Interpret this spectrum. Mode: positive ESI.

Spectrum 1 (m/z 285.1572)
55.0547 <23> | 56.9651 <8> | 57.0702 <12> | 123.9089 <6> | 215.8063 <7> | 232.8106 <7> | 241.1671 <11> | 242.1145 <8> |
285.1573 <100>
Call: Ion C15H22N2NaO2+, likely [M+Na]+ of C15H22N2O2; structure open. Retention time: 2.1 min.
Ranked candidates for C15H22N2O2 [M+Na]+: Hydrogenated MDI, O=C=NC1CCC(CC2CCC(N=C=O)CC2)CC1: 0.11; other: 0.89
Peaks: 55.0547: C4H7+; 57.0702: C4H9+; 241.1671: C14H22N2Na+ loss of CO2; 242.1145: C13H17NNaO2+ loss of C2H5N; 285.1573: C15H22N2NaO2+ precursor

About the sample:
Sample origin: Homo sapiens
Mass spectrometer: Q Exactive
Study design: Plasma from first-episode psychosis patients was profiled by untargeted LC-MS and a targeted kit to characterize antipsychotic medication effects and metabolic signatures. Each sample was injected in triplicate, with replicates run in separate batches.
Clinical group: first episode psychosis
Material: plasma
Data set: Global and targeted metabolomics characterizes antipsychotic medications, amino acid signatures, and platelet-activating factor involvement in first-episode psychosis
